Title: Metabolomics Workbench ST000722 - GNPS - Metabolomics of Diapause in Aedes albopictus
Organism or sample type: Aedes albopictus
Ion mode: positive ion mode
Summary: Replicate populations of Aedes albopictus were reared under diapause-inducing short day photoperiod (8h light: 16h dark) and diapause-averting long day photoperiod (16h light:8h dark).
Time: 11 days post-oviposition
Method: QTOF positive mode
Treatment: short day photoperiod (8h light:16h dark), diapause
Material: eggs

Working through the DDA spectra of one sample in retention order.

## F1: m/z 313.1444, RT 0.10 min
149.0225:999 = C8H5O3+ loss of C11H16O
91.0544:744 = C7H7+
313.1448:659 = C19H21O4+ (precursor)
205.0865:326 = C12H13O3+ loss of C7H8O
239.0735:53
121.0302:45
296.2219:31
Annotation: Composition C19H21O4+; not identified further. Likely class: Benzene and substituted derivatives. May be an in-source fragment. Confidence 1.00.

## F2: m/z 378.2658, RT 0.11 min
100.1119:999 = C6H14N+
378.2647:835 = C22H36NO4+ (precursor)
257.9680:149
256.9621:147
83.0848:85 = C6H11+
279.0943:65
343.2312:59
343.1933:57
255.9855:57
258.9560:38
295.2198:36
282.9999:32
55.0540:30
Annotation: C22H36NO4+; most likely C22H35NO4 as [M+H]+. No structure assigned. Likely class: Benzene and substituted derivatives. Confidence 0.90.

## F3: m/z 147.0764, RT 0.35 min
130.0492:999 = C5H8NO3+ loss of NH3
84.0445:922 = C4H6NO+ loss of CH5NO2
147.0757:522 = C5H11N2O3+ (precursor)
56.0518:129
101.0705:40
Annotation: C5H10N2O3, seen as [M+H]+; assigned to Glutamine, NC(=O)CCC(N)C(=O)O. Likely class: Carboxylic acids and derivatives. Confidence 0.91.
Possible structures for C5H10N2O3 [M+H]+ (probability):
- Glutamine, NC(=O)CCC(N)C(=O)O: 91%
- something else: 9%

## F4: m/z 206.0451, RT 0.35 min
160.0388:999 = C9H6NO2+ loss of CH2O2
206.0446:810 = C10H8NO4+ (precursor)
132.0435:719 = C8H6NO+ loss of C2H2O3
188.0334:255 = C10H6NO3+ loss of H2O
178.0488:115 = C9H8NO3+ loss of CO
77.0394:40 = C6H5+ phenyl
104.0496:32 = C7H6N+ loss of C3H2O4
Annotation: [M+H]+ of xanthurenic acid (C10H7NO4); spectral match. O=C(O)c1cc(=O)c2cccc(O)c2[nH]1. (Organoheterocyclic compounds / Quinolines and derivatives)

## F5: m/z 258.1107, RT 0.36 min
258.1100:999 = C8H21NO6P+ (precursor)
104.1073:520 = C5H14NO+ loss of C3H7O5P
124.9993:268 = C2H6O4P+ loss of C6H15NO2
184.0731:128 = C5H15NO4P+ loss of C3H6O2
86.0973:103 = C5H12N+ loss of C3H9O6P
166.0616:63 = C5H13NO3P+ loss of C3H8O3
98.9842:40 = H4O4P+ loss of C8H17NO2
60.0832:35
241.0805:20
71.0742:19
Annotation: Level 2: Glycero-3-phosphocholine | C8H20NO6P | [M+H]+ | OCC(O)COP(=O)([O-])OCC[N+](C)(C)C. (Lipids and lipid-like molecules > Glycerophospholipids)

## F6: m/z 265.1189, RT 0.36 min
265.1178:999 = C13H17N2O4+ (precursor)
219.1122:574 = C12H15N2O2+ loss of CH2O2
190.0849:418 = C11H12NO2+ loss of C2H5NO2
148.0743:373
105.0698:275 = C8H9+ loss of C5H8N2O4
247.1077:152 = C13H15N2O3+ loss of H2O
149.0218:70
130.0633:53
208.0959:51 = C11H14NO3+ loss of C2H3NO
122.0948:43
201.0836:33
103.0554:23
Annotation: C13H17N2O4+; most likely C13H16N2O4 as [M+H]+. No structure assigned. Likely class: Carboxylic acids and derivatives. Confidence 0.99.
Possible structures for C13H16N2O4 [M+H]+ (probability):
- O=C(O)CNC(=O)CC(=O)NCCc1ccccc1 (in silico): 22%
- something else: 78%

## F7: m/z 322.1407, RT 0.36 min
322.1400:999 = C15H20N3O5+ (precursor)
219.1118:631 = C12H15N2O2+ loss of C3H5NO3
247.1065:619 = C13H15N2O3+ loss of C2H5NO2
190.0854:527 = C11H12NO2+ loss of C4H8N2O3
148.0748:236 = C9H10NO+ loss of C6H10N2O4
105.0700:106 = C8H9+
133.0597:96 = C4H9N2O3+ loss of C11H11NO2
122.0947:53
304.1509:52
287.1485:44
304.1252:41
207.0516:31
130.0517:29
76.0398:25
Annotation: C15H20N3O5+; most likely C15H19N3O5 as [M+H]+. No structure assigned. Likely class: Carboxylic acids and derivatives. Confidence 0.90.

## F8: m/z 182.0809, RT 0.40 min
136.0747:999 = C8H10NO+ loss of CH2O2
182.0808:905 = C9H12NO3+ (precursor)
165.0529:807
91.0534:661 = C7H7+ loss of C2H5NO3
123.0427:454
119.0481:405 = C8H7O+ loss of CH5NO2
147.0431:239 = C9H7O2+ loss of H2O + NH3
95.0487:220 = C6H7O+ loss of C3H5NO2
77.0396:145
107.0473:90
109.0666:89
65.0411:68
121.9696:47
Annotation: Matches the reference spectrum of Tyrosine. Formula C9H11NO3, ion [M+H]+, structure NC(Cc1ccc(O)cc1)C(=O)O. (Organic acids and derivatives / Carboxylic acids and derivatives)

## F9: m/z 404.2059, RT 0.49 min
387.1802:999 = C22H27O6+ loss of NH3
105.0692:414 = C8H9+
404.2066:328 = C22H30NO6+ (precursor)
121.0637:314 = C8H9O+
267.1223:191 = C14H19O5+ loss of C8H11NO
147.0638:68
129.0527:58
281.1009:44 = C14H17O6+ loss of C8H13N
93.0692:40 = C7H9+
369.1676:36
69.0337:32
Annotation: C22H30NO6+; most likely C22H26O6 as [M+NH4]+. No structure assigned. Confidence 0.99.
Possible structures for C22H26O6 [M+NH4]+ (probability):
- Cc1ccc(C2OC3COC(c4ccc(C)cc4)OC3C(C(O)CO)O2)cc1: 47%
- Cc1cccc(C2OC3COC(c4cccc(C)c4)OC3C(C(O)CO)O2)c1: 6%
- Cc1ccccc1C1OC2COC(c3ccccc3C)OC2C(C(O)CO)O1: 5%
- Cc1ccc(C2OCC(C3OC(c4ccc(C)cc4)OC3C(O)CO)O2)cc1: 4%
- something else: 38%

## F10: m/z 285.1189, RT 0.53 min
156.0761:999 = C6H10N3O2+ loss of C5H7NO3
285.1171:488 = C11H17N4O5+ (precursor)
110.0710:396 = C5H8N3+ loss of C6H9NO5
267.1082:114 = C11H15N4O4+ loss of H2O
95.0597:38 = C5H7N2+ loss of C6H10N2O5
83.0612:38 = C4H7N2+
Annotation: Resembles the [M+H]+ spectrum of Ser-His (NC(CO)C(=O)NC(Cc1cnc[nH]1)C(=O)O, m/z 243.1088); the precursor differs by +C2H2O. Ion C11H17N4O5+, neutral C11H16N4O5. The link is tentative.

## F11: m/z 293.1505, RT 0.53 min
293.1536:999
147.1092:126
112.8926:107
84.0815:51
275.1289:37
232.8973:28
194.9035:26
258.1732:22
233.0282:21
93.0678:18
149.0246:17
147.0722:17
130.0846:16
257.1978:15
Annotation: No confident match or formula.

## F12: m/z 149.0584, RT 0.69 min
121.0281:999 = C7H5O2+ loss of C2H4
65.0403:893
149.0584:864 = C9H9O2+ (precursor)
105.0333:533 = C7H5O+ loss of C2H4O
93.0336:433 = C6H5O+ loss of C3H4O
77.0396:398
51.0269:52
80.0251:37
Annotation: Composition C9H9O2+; not identified further. Confidence 1.00.
Possible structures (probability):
- 2-Hydroxyethyl benzoate, O=C(OCCO)c1ccccc1 as [M+H-H2O]+: 39%
- 2-phenyl-1,3-dioxolan-2-ol, OC1(c2ccccc2)OCCO1 as [M+H-H2O]+: 6%
- Vinyl benzoate, C=COC(=O)c1ccccc1 as [M+H]+: 6%
- Cinnamic acid, O=C(O)C=Cc1ccccc1 as [M+H]+: 4%
- something else: 45%

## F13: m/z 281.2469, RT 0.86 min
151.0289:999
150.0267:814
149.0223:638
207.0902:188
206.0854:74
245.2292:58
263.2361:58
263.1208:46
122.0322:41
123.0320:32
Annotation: No annotation.

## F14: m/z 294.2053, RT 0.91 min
221.1168:999 = C13H17O3+ loss of C4H11N
294.2071:425 = C17H28NO3+ (precursor)
161.0955:358 = C11H13O+ loss of C6H15NO2
203.1061:242
277.1790:238 = C17H25O3+ loss of NH3
165.0532:117
179.1054:100 = C11H15O2+ loss of C6H13NO
175.1089:60
Annotation: Composition C17H28NO3+; not identified further. Likely class: Benzene and substituted derivatives. Confidence 1.00.

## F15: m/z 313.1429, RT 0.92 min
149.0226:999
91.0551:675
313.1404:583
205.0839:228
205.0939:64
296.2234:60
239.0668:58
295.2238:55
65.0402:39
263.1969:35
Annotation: No confident match or formula.

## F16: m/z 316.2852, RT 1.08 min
281.2470:999 = C18H33O2+ loss of H2O + NH3
299.2574:406 = C18H35O3+ loss of NH3
316.2814:390 = C18H38NO3+ (precursor)
263.2381:188 = C18H31O+ loss of 2 H2O + NH3
245.2270:123 = C18H29+ loss of H9NO3
253.2507:75 = C17H33O+ loss of CH5NO2
212.2356:74
95.0866:54
235.2390:50
109.1019:47 = C8H13+
69.0705:45 = C5H9+
299.2162:44
189.1609:40
81.0712:39
Annotation: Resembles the [M+NH4]+ spectrum of Nephromopsic acid (CCCCCCCCCCCCCC1OC(=O)C(C)C1C(=O)O, m/z 344.2795); the precursor differs by -CO. So [M+NH4]+ of C18H34O3. The formula is firmer than the structure.

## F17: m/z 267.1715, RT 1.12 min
98.9841:999 = H4O4P+ loss of C12H24
267.1712:663 = C12H28O4P+ (precursor)
211.1084:288 = C8H20O4P+ (*OP(=O)(OCCCC)OCCCC)
155.0465:225 = C4H12O4P+ loss of C8H16
80.9747:42
249.1742:33
Annotation: C12H27O4P, seen as [M+H]+; assigned to Tributyl phosphate, CCCCOP(=O)(OCCCC)OCCCC. Likely class: Organic phosphoric acids and derivatives. Confidence 0.92.
Possible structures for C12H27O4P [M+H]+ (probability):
- Tributyl phosphate, CCCCOP(=O)(OCCCC)OCCCC: 92%
- something else: 8%

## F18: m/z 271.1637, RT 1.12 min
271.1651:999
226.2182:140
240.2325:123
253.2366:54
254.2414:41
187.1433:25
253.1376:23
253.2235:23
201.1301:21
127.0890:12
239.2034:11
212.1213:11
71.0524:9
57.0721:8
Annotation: Not annotated.

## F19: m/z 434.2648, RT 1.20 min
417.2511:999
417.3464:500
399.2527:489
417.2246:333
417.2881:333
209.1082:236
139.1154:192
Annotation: Not annotated.

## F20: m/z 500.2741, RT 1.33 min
500.2751:999 = C23H44NNaO7P+ (precursor)
457.2346:284 = C21H39NaO7P+ loss of C2H5N
337.2747:151 = C21H37O3+ loss of C2H7NNaO4P
164.0079:61 = C2H8NNaO4P+
120.9670:29
359.2527:28
439.2193:21 = C21H37NaO6P+ loss of C2H7NO
498.6936:13
374.9692:9
Annotation: [M+Na]+ of LPE 18:2, C23H44NO7P. Confidence 0.96.

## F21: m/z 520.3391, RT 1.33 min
184.0729:999 = C5H15NO4P+
520.3389:930 = C26H51NO7P+ (precursor)
502.3298:175 = C26H49NO6P+ loss of H2O
124.9997:57 = C2H6O4P+
86.0978:35
Annotation: Level 3: LPC 18:2 | C26H50NO7P | [M+H]+.

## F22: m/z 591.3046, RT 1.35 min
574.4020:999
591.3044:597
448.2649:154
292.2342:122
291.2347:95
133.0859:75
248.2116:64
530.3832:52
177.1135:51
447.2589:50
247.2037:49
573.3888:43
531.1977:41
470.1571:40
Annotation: Unassigned.

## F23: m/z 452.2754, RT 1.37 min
452.2759:999 = C21H43NO7P+ (precursor)
311.2576:811 = C19H35O3+ loss of C2H8NO4P
434.2701:197
280.2604:45
391.2222:36 = C19H36O6P+ loss of C2H7NO
Annotation: Fragments are those of a lysophosphatidylethanolamine. Mass fits LPE 16:1, C21H42NO7P, as [M+H]+. The chain is known only by its carbons and double bonds.

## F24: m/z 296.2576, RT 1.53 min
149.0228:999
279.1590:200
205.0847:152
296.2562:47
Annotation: No annotation.

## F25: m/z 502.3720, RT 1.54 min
502.3737:999 = C27H52NO7+ (precursor)
485.3482:658 = C27H49O7+ loss of NH3
359.2068:240 = C18H31O7+ loss of C9H21N
291.2312:106
133.0853:60
247.2063:53 = C17H27O+
165.0906:52 = C10H13O2+
121.0646:39 = C8H9O+
89.0590:38
177.1133:36
361.2748:35
335.2608:27
209.1167:26
Annotation: C27H52NO7+; most likely C27H48O7 as [M+NH4]+. No structure assigned. Likely class: Benzene and substituted derivatives. Confidence 0.90.
Possible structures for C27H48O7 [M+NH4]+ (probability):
- CCCCCCC(C)(C)c1ccc(OCCOCCOCCOCCOCCOCCO)cc1: 13%
- CCCCCCCCCc1ccc(OCCOCCOCCOCCOCCOCCO)cc1: 12%
- something else: 75%

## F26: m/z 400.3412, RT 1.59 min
400.3417:999 = C23H46NO4+ (precursor)
85.0289:113 = C4H5O2+
341.2681:104 = C20H37O4+ loss of C3H9N
239.2372:21 = C16H31O+ loss of C7H15NO3
144.1017:11 = C7H14NO2+
60.0819:10
Annotation: Composition C23H46NO4+; not identified further. Likely class: Fatty Acyls. Confidence 1.00.

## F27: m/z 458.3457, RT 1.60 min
458.3485:999 = C25H48NO6+ (precursor)
441.3214:771 = C25H45O6+ loss of NH3
315.1801:352 = C16H27O6+ loss of C9H21N
278.2058:129
400.3399:76 = C23H46NO4+ loss of C2H2O2
291.2318:68
338.2243:67
165.0899:56 = C10H13O2+
121.0648:56 = C8H9O+
277.2011:52 = C14H29O5+ loss of C11H19NO
247.2069:49
133.0847:40
209.1175:38 = C12H17O3+
89.0603:36
Annotation: C25H48NO6+; most likely C25H44O6 as [M+NH4]+. No structure assigned. Likely class: Benzene and substituted derivatives. Confidence 0.96.
Possible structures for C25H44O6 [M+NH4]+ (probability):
- CCCCCCC(C)(C)c1ccc(OCCOCCOCCOCCOCCO)cc1: 50%
- CCCCCCCCCc1ccc(OCCOCCOCCOCCOCCO)cc1: 6%
- CCC(C)CCC(CC)c1ccc(OCCOCCOCCOCCOCCO)cc1: 4%
- CCCCCC(C)(CC)c1ccc(OCCOCCOCCOCCOCCO)cc1: 4%
- something else: 36%

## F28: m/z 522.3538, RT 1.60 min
184.0731:999 = C5H15NO4P+
522.3547:954 = C26H53NO7P+ (precursor)
504.3441:104 = C26H51NO6P+ loss of H2O
124.9996:43 = C2H6O4P+
Annotation: Composition C26H53NO7P+; not identified further. Likely class: Glycerophospholipids. Confidence 1.00.

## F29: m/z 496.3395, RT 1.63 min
496.3389:999 = C24H51NO7P+ (precursor)
184.0727:669 = C5H15NO4P+
478.3274:125 = C24H49NO6P+ loss of H2O
104.1066:51 = C5H14NO+
124.9994:32 = C2H6O4P+
86.0967:24
313.2741:20
Annotation: [M+H]+ of LPC 16:0, C24H50NO7P (rule-based lipid annotation).

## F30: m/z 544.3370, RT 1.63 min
544.3362:999 = C26H52NNaO7P+ (precursor)
485.2628:977 = C23H43NaO7P+ loss of C3H9N
339.2892:390 = C21H39O3+
146.9812:275 = C2H5NaO4P+
361.2714:65
542.6052:42
86.0975:41
Annotation: Composition C26H52NNaO7P+; not identified further. Likely class: Glycerophospholipids. Confidence 1.00.

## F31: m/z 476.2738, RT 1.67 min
476.2754:999 = C21H44NNaO7P+ (precursor)
433.2328:602 = C19H39NaO7P+ loss of C2H5N
313.2740:154 = C19H37O3+ loss of C2H7NNaO4P
415.2207:118 = C19H37NaO6P+ loss of C2H7NO
164.0076:20 = C2H8NNaO4P+
Annotation: LPE 16:0, C21H44NO7P, [M+Na]+ (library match). Compound class: lysophosphatidylethanolamine.

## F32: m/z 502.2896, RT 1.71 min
502.2916:999 = C23H46NNaO7P+ (precursor)
459.2489:386 = C21H41NaO7P+ loss of C2H5N
339.2900:252 = C21H39O3+ loss of C2H7NNaO4P
164.0078:80 = C2H8NNaO4P+
120.9657:50
361.2730:31
443.2742:29
405.3580:14
Annotation: [M+Na]+ of C23H46NO7P. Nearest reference: LPE 18:1; the fit is partial. (lysophosphatidylethanolamine)

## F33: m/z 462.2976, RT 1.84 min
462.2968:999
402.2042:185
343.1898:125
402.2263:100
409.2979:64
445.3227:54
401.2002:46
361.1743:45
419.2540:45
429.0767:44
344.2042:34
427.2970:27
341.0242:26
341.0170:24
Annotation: No confident match or formula.
